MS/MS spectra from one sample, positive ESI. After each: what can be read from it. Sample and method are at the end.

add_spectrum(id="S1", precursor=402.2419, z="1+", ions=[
    (109.0650,1.00,"C7H9O+"),
    (117.0700,0.06,"C9H9+"),
    (120.0806,0.18,"C8H10N+"),
    (121.0651,0.06,"C8H9O+"),
    (145.1011,0.17,"C11H13+"),
    (147.1168,0.05,"C11H15+"),
    (173.0962,0.10,"C12H13O+"),
    (185.1320,0.06,"C14H17+"),
    (211.1481,0.12,"C16H19+"),
    (292.1696,0.14,"C20H22NO+"),
    (294.1848,0.14,"C20H24NO+"),
    (358.2152,0.15),
    (384.2310,0.09),
    (402.2423,0.42,"C27H32NO2+ precursor")
])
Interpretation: Ion formula C27H32NO2+; adduct and structure open. Confidence 0.94. Eluted at 286 s.

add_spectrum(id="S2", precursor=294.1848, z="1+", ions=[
    (87.9623,0.04),
    (91.0547,0.19,"C7H7+"),
    (93.0704,0.27,"C7H9+"),
    (105.0701,0.17,"C8H9+"),
    (119.0857,0.22,"C9H11+"),
    (120.0809,1.00,"C8H10N+"),
    (121.0649,0.80,"C8H9O+"),
    (147.1167,0.69,"C11H15+"),
    (175.1115,0.06,"C12H15O+"),
    (182.1572,0.04),
    (197.1327,0.05,"C15H17+ (loss of C5H7NO)"),
    (240.1380,0.08,"C16H18NO+ (loss of C4H6)"),
    (266.1884,0.05),
    (294.1846,0.50,"C20H24NO+ precursor")
])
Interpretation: Ion formula C20H24NO+; adduct and structure open. Confidence 0.98. Eluted at 287 s.

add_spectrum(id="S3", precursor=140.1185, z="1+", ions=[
    (56.0505,0.05,"C3H6N+ (loss of C4H8N2)"),
    (58.0296,0.07),
    (58.0661,0.07,"C3H8N+ (loss of C4H6N2)"),
    (71.0612,0.06,"C3H7N2+ (loss of C4H7N)"),
    (81.0455,0.06,"C4H5N2+ (loss of C3H9N)"),
    (82.0659,0.07,"C5H8N+ (loss of C2H6N2)"),
    (97.0766,0.11,"C5H9N2+ (loss of C2H5N)"),
    (98.0719,1.00,"C4H8N3+ (loss of C3H6)"),
    (99.0559,0.18),
    (99.0923,0.07,"C5H11N2+ (loss of C2H3N)"),
    (116.9723,0.29),
    (122.0716,0.35),
    (123.0920,0.12,"C7H11N2+ (loss of NH3)"),
    (140.1182,0.34,"C7H14N3+ precursor")
])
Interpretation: Ion formula C7H14N3+; adduct and structure open. Confidence 1.00. Eluted at 443 s.

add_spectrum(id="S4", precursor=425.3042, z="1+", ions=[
    (57.0707,0.11,"C4H9+"),
    (69.0706,1.00,"C5H9+"),
    (81.0705,0.13,"C6H9+"),
    (83.0863,0.30,"C6H11+"),
    (95.0862,0.19,"C7H11+"),
    (107.0858,0.13,"C8H11+"),
    (119.0861,0.13,"C9H11+"),
    (125.1326,0.11,"C9H17+"),
    (157.1013,0.12,"C12H13+"),
    (173.0958,0.41,"C12H13O+"),
    (187.1121,0.11,"C13H15O+"),
    (389.2813,0.12),
    (407.2944,0.33,"C28H39O2+ (loss of H2O)"),
    (425.3041,0.58,"C28H41O3+ precursor")
])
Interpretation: Ion formula C28H41O3+; adduct and structure open. Class: Steroids and steroid derivatives. Confidence 1.00. Eluted at 291 s.

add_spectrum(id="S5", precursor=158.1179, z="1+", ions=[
    (56.0505,0.08,"C3H6N+"),
    (57.0709,0.27,"C4H9+"),
    (58.0661,0.30,"C3H8N+"),
    (59.0614,0.07),
    (69.0709,0.25,"C5H9+ (loss of C3H7NO2)"),
    (70.0659,0.07,"C4H8N+ (loss of C4H8O2)"),
    (86.0972,0.31,"C5H12N+ (loss of C3H4O2)"),
    (87.0560,0.25),
    (99.0558,0.05),
    (102.0553,0.06,"C4H8NO2+ (loss of C4H8)"),
    (102.0919,0.75,"C5H12NO+ (loss of C3H4O)"),
    (112.1126,1.00,"C7H14N+ (loss of CH2O2)"),
    (130.1227,0.09,"C7H16NO+ (loss of CO)"),
    (140.0708,0.06)
])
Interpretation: C8H16NO2+; most likely C8H15NO2 as [M+H]+. No structure assigned. Class: Carboxylic acids and derivatives. Confidence 0.93. Eluted at 444 s.

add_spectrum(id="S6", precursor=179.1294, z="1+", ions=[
    (68.0502,0.10,"C4H6N+"),
    (81.0455,0.14,"C4H5N2+ (loss of C5H10N2)"),
    (95.0611,0.26,"C5H7N2+ (loss of C4H8N2)"),
    (97.0765,0.10,"C5H9N2+ (loss of C4H6N2)"),
    (110.0716,0.11,"C5H8N3+ (loss of C4H7N)"),
    (111.0921,0.08,"C6H11N2+ (loss of C3H4N2)"),
    (120.0561,0.10,"C6H6N3+ (loss of C3H9N)"),
    (137.0824,1.00,"C6H9N4+ (loss of C3H6)"),
    (138.0663,0.10),
    (138.1029,0.16,"C7H12N3+ (loss of C2H3N)"),
    (155.9751,0.09),
    (161.0825,0.09),
    (162.1028,0.12,"C9H12N3+ (loss of NH3)"),
    (179.1290,0.29,"C9H15N4+ precursor")
])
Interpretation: Ion formula C9H15N4+; adduct and structure open. Confidence 0.99. Eluted at 445 s.

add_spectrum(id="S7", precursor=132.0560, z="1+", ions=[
    (62.9300,0.12),
    (86.0973,0.03),
    (88.0049,0.28),
    (89.0027,0.22),
    (91.0298,1.00,"C5H3N2+ (loss of C2H3N)"),
    (97.0102,0.40),
    (98.0079,0.32),
    (106.0153,0.05),
    (107.0130,0.04),
    (115.9645,0.10),
    (116.9726,0.04),
    (117.9598,0.07),
    (121.9666,0.08),
    (132.0559,0.09,"C7H6N3+ precursor")
])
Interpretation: Ion formula C7H6N3+; adduct and structure open. Possibly formed in the source. Confidence 0.94. Eluted at 501 s.

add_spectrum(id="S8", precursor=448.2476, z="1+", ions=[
    (91.0545,0.23,"C7H7+"),
    (119.0857,0.30,"C9H11+"),
    (120.0811,0.48,"C8H10N+"),
    (127.0391,0.18,"C6H7O3+"),
    (133.1008,0.18,"C10H13+"),
    (145.1010,1.00,"C11H13+"),
    (173.0960,0.50,"C12H13O+"),
    (174.0914,0.14,"C11H12NO+"),
    (266.1535,0.20,"C18H20NO+"),
    (292.1690,0.75),
    (322.2163,0.26,"C22H28NO+"),
    (404.2573,0.44),
    (430.2365,0.33),
    (448.2471,0.71,"C28H34NO4+ precursor")
])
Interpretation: Ion formula C28H34NO4+; adduct and structure open. Confidence 1.00. Eluted at 281 s.
Possible structures for C28H33NO4 [M+H]+ (probability): arthriniumnin A, CC1=CCC(=O)OC23C(=O)NC(Cc4ccccc4)C2C(C)C(C)=CC3C=CCC(C)C1=O 0.30 | not listed 0.70

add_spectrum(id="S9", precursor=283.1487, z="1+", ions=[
    (57.0707,0.11,"C4H9+"),
    (114.9615,1.00,"H4O3PS+"),
    (117.9967,0.02),
    (118.8976,0.02),
    (162.8258,0.02),
    (171.0237,0.53,"C4H12O3PS+"),
    (227.0871,0.04,"C8H20O3PS+ (loss of C4H8)")
])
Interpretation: C12H28O3PS+; most likely C12H27O3PS as [M+H]+. No structure assigned. Confidence 0.98. Eluted at 285 s.
Possible structures for C12H27O3PS [M+H]+ (probability): CCCCOP(=S)(OCCCC)OCCCC 0.12 | 1-[butoxy(butylsulfanyl)phosphoryl]oxybutane, CCCCOP(=O)(OCCCC)SCCCC 0.10 | CC(C)COP(=O)(OCC(C)C)SCC(C)C 0.05 | not listed 0.73

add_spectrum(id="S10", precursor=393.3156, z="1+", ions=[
    (57.0708,0.08,"C4H9+"),
    (69.0707,0.43,"C5H9+"),
    (81.0704,0.06,"C6H9+"),
    (83.0862,0.12,"C6H11+"),
    (89.0604,0.05),
    (95.0856,0.06,"C7H11+"),
    (109.1014,0.06,"C8H13+"),
    (151.0955,0.05),
    (173.0968,0.10,"C12H13O+"),
    (195.1218,0.06),
    (218.2776,0.04),
    (253.1590,0.09,"C18H21O+"),
    (268.1821,0.52,"C19H24O+•"),
    (393.3151,1.00,"C28H41O+ precursor")
])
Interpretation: Ion formula C28H41O+; adduct and structure open. Class: Steroids and steroid derivatives. Confidence 0.91. Eluted at 435 s.

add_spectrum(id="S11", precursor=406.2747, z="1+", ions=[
    (91.0550,0.13,"C7H7+"),
    (93.0706,0.10,"C7H9+"),
    (95.0863,0.10,"C7H11+"),
    (107.0860,0.16,"C8H11+"),
    (119.0861,0.19,"C9H11+"),
    (120.0812,0.42,"C8H10N+"),
    (121.0654,0.09,"C8H9O+"),
    (121.1018,0.13,"C9H13+"),
    (133.1014,0.13,"C10H13+"),
    (174.0918,0.15,"C11H12NO+"),
    (266.1537,0.19,"C18H20NO+"),
    (378.2795,0.14,"C26H36NO+ (loss of CO)"),
    (388.2630,0.09,"C27H34NO+ (loss of H2O)"),
    (406.2745,1.00,"C27H36NO2+ precursor")
])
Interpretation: Formula only (level 4): ion C27H36NO2+; adduct uncertain. Eluted at 334 s.

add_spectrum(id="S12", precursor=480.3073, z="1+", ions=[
    (55.0550,0.06,"C4H7+"),
    (62.0608,0.25,"C2H8NO+"),
    (69.0706,0.16,"C5H9+"),
    (81.0707,0.07,"C6H9+"),
    (83.0860,0.12,"C6H11+"),
    (93.0703,0.06,"C7H9+"),
    (95.0861,0.12,"C7H11+"),
    (97.1012,0.06,"C7H13+"),
    (121.1013,0.09,"C9H13+"),
    (155.0102,0.07,"C3H8O5P+"),
    (308.2939,0.13),
    (339.2891,1.00,"C21H39O3+"),
    (462.3002,0.19,"C23H45NO6P+ (loss of H2O)"),
    (480.3043,0.20,"C23H47NO7P+ precursor")
])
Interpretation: [M+H]+ of LPE 18:1, C23H46NO7P (rule-based lipid annotation). Eluted at 290 s.

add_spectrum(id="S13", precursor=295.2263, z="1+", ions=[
    (67.0549,0.32,"C5H7+"),
    (69.0707,0.39,"C5H9+"),
    (79.0548,0.33,"C6H7+"),
    (81.0341,0.39,"C5H5O+"),
    (81.0705,0.33,"C6H9+"),
    (91.0547,0.20,"C7H7+"),
    (93.0703,0.35,"C7H9+"),
    (95.0497,0.26,"C6H7O+"),
    (95.0860,0.17,"C7H11+"),
    (105.0703,0.20,"C8H9+"),
    (107.0857,0.26,"C8H11+"),
    (120.0809,0.17),
    (151.1113,0.33,"C10H15O+"),
    (277.2157,1.00)
])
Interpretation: FA 18:3;O, C18H30O3, [M+H]+ (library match). Belongs to fatty acid. Eluted at 287 s.

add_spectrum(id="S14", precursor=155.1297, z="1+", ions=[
    (70.0661,0.18,"C4H8N+ (loss of C3H7N3)"),
    (72.0819,0.32,"C4H10N+ (loss of C3H5N3)"),
    (72.9380,0.17),
    (90.9486,0.12),
    (97.0769,0.27,"C5H9N2+ (loss of C2H6N2)"),
    (98.0721,0.13,"C4H8N3+ (loss of C3H7N)"),
    (109.0769,0.13,"C6H9N2+ (loss of CH6N2)"),
    (111.0926,0.15,"C6H11N2+ (loss of CH4N2)"),
    (112.0879,0.25,"C5H10N3+ (loss of C2H5N)"),
    (113.9643,0.15),
    (114.1034,0.73,"C5H12N3+ (loss of C2H3N)"),
    (131.9745,0.11),
    (138.1031,0.29,"C7H12N3+ (loss of NH3)"),
    (155.1295,1.00,"C7H15N4+ precursor")
])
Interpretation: Ion formula C7H15N4+; adduct and structure open. Confidence 1.00. Eluted at 421 s.

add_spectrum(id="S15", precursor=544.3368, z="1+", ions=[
    (56.0690,0.05),
    (66.9076,0.04),
    (86.0969,0.25,"C5H12N+"),
    (89.0605,0.06),
    (89.9160,0.06),
    (104.1074,1.00,"C5H14NO+"),
    (144.1398,0.05),
    (146.9816,0.20,"C2H5NaO4P+"),
    (217.8966,0.05),
    (221.2182,0.05),
    (224.1616,0.06),
    (339.2903,0.07,"C21H39O3+"),
    (485.2648,0.46,"C23H43NaO7P+ (loss of C3H9N)"),
    (544.3356,0.49,"C26H52NNaO7P+ precursor")
])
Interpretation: LPC 18:1, C26H52NO7P, [M+Na]+ (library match). Belongs to lysophosphatidylcholine. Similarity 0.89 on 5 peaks. Eluted at 291 s.

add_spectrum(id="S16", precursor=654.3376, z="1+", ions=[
    (57.0713,0.29),
    (83.0506,0.24),
    (91.0555,0.05,"C4H8FO+"),
    (133.1028,0.03),
    (141.0710,0.04),
    (147.1181,0.23),
    (175.0170,0.03),
    (239.0492,0.09),
    (337.0264,0.51),
    (393.0894,0.23),
    (469.1218,0.08,"C25H15F2N6O2+"),
    (525.1849,0.34,"C29H23F2N6O2+"),
    (581.2479,0.69,"C33H31F2N6O2+ (loss of C4H11N)"),
    (637.3108,1.00,"C37H39F2N6O2+ (loss of NH3)")
])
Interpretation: Formula only (level 4): ion C37H42F2N7O2+; adduct uncertain. Eluted at 354 s.

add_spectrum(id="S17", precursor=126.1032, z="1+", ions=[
    (56.0506,0.05,"C3H6N+ (loss of C3H6N2)"),
    (58.0662,0.10,"C3H8N+ (loss of C3H4N2)"),
    (59.0615,0.38,"C2H7N2+ (loss of C4H5N)"),
    (68.0506,0.38,"C4H6N+ (loss of C2H6N2)"),
    (70.0662,0.10,"C4H8N+ (loss of C2H4N2)"),
    (81.0457,0.05,"C4H5N2+ (loss of C2H7N)"),
    (82.0660,0.12,"C5H8N+ (loss of CH4N2)"),
    (83.0614,0.10,"C4H7N2+ (loss of C2H5N)"),
    (84.0817,0.07,"C5H10N+ (loss of CH2N2)"),
    (85.0770,0.39,"C4H9N2+ (loss of C2H3N)"),
    (86.0848,0.12),
    (96.0814,0.05),
    (109.0768,0.39,"C6H9N2+ (loss of NH3)"),
    (126.1032,1.00,"C6H12N3+ precursor")
])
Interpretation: Ion formula C6H12N3+; adduct and structure open. Confidence 1.00. Eluted at 427 s.

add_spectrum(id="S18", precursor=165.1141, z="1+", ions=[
    (56.0505,0.15,"C3H6N+"),
    (68.0506,0.14,"C4H6N+ (loss of C4H7N3)"),
    (81.0456,0.29,"C4H5N2+ (loss of C4H8N2)"),
    (83.0614,0.46,"C4H7N2+ (loss of C4H6N2)"),
    (97.0769,0.17,"C5H9N2+ (loss of C3H4N2)"),
    (98.0721,0.13,"C4H8N3+ (loss of C4H5N)"),
    (107.0613,0.17,"C6H7N2+ (loss of C2H6N2)"),
    (122.0718,0.59,"C6H8N3+ (loss of C2H5N)"),
    (123.0674,0.17,"C5H7N4+ (loss of C3H6)"),
    (123.0798,0.38,"C6H9N3+•"),
    (124.0875,0.75,"C6H10N3+ (loss of C2H3N)"),
    (125.0952,0.12),
    (148.0873,0.32,"C8H10N3+ (loss of NH3)"),
    (165.1141,1.00,"C8H13N4+ precursor")
])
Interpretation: Ion formula C8H13N4+; adduct and structure open. Confidence 1.00. Eluted at 426 s.

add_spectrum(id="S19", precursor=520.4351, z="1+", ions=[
    (57.0707,0.27,"C4H9+"),
    (58.9149,0.06),
    (71.0862,0.09,"C5H11+"),
    (131.0340,0.08,"C5H7O4+"),
    (139.1450,0.07),
    (149.0597,0.25,"C9H9O2+"),
    (163.1109,0.08),
    (177.0545,1.00,"C10H9O3+"),
    (205.1228,0.09,"C13H17O2+"),
    (213.0755,0.13),
    (233.1173,0.11,"C14H17O3+"),
    (269.1388,0.11),
    (362.6512,0.07),
    (517.8636,0.08)
])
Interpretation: C32H58NO4+; most likely C32H54O4 as [M+NH4]+. No structure assigned. Confidence 0.92. Eluted at 467 s.

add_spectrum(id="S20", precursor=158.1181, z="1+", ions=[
    (56.0506,0.15,"C3H6N+"),
    (57.0710,0.15,"C4H9+"),
    (58.0662,0.24,"C3H8N+"),
    (59.0613,0.06),
    (69.0709,0.23,"C5H9+ (loss of C3H7NO2)"),
    (70.0660,0.09,"C4H8N+ (loss of C4H8O2)"),
    (85.0652,0.04),
    (86.0973,0.43,"C5H12N+ (loss of C3H4O2)"),
    (87.0561,0.13),
    (102.0555,0.11,"C4H8NO2+ (loss of C4H8)"),
    (102.0921,0.38,"C5H12NO+ (loss of C3H4O)"),
    (112.1127,1.00,"C7H14N+ (loss of CH2O2)"),
    (130.1231,0.09,"C7H16NO+ (loss of CO)"),
    (158.1168,0.19,"C8H16NO2+ precursor")
])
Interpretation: C8H16NO2+; most likely C8H15NO2 as [M+H]+. No structure assigned. Class: Carboxylic acids and derivatives. Confidence 0.93. Eluted at 474 s.

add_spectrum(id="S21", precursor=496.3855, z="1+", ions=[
    (59.0501,0.05,"C3H7O+"),
    (87.0448,0.35,"C4H7O2+"),
    (89.0604,1.00,"C4H9O2+"),
    (103.0396,0.83,"C4H7O3+"),
    (103.0761,0.08,"C5H11O2+"),
    (107.0707,0.05,"C4H11O3+"),
    (131.0705,0.18,"C6H11O3+"),
    (133.0862,0.36,"C6H13O3+"),
    (147.0656,0.09,"C6H11O4+"),
    (175.0966,0.10,"C8H15O4+"),
    (177.1125,0.18,"C8H17O4+"),
    (269.1608,0.08,"C11H25O7+"),
    (283.1754,0.21,"C12H27O7+"),
    (297.1549,0.57,"C12H25O8+")
])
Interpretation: C25H54NO8+; most likely C25H50O8 as [M+NH4]+. No structure assigned. Class: Carboxylic acids and derivatives. Confidence 0.95. Eluted at 333 s.
Possible structures for C25H50O8 [M+NH4]+ (probability): CCCCCCCCCCCCCOCCOCCOCCOCCOCCOCC(=O)O 0.07 | CCCCCCCCCCCCCOC(=O)COCCOCCOCCOCCOCCO (in silico) 0.03 | not listed 0.90

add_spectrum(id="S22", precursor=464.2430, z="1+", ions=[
    (91.0547,0.20,"C7H7+"),
    (109.0651,1.00,"C7H9O+"),
    (119.0857,0.34,"C9H11+"),
    (120.0810,0.51,"C8H10N+"),
    (121.0649,0.16,"C8H9O+"),
    (133.1009,0.18,"C10H13+"),
    (145.1011,0.69,"C11H13+"),
    (173.0957,0.31,"C12H13O+"),
    (174.0912,0.13,"C11H12NO+"),
    (266.1537,0.16,"C18H20NO+"),
    (292.1693,0.39,"C20H22NO+"),
    (294.1852,0.32,"C20H24NO+"),
    (402.2420,0.36,"C27H32NO2+ (loss of CH2O3)"),
    (464.2409,0.26,"C28H34NO5+ precursor")
])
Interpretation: Ion formula C28H34NO5+; adduct and structure open. Class: Isoindoles and derivatives. Confidence 0.99. Eluted at 291 s.
Possible structures for C28H33NO5 [M+H]+ (probability): Arundisin F, CC1=CCOC(=O)OC23C(=O)NC(Cc4ccccc4)C2C(C)C(C)=CC3C=CCC(C)C1=O 0.25 | CC1=CCC(=O)OC23C(=O)NC(Cc4ccccc4)C2C(C)C2(C)OC2C3C=CCC(C)C1=O 0.05 | not listed 0.70

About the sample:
Source: Solanum tuberosum
Mass spectrometer: Orbitrap
Sample: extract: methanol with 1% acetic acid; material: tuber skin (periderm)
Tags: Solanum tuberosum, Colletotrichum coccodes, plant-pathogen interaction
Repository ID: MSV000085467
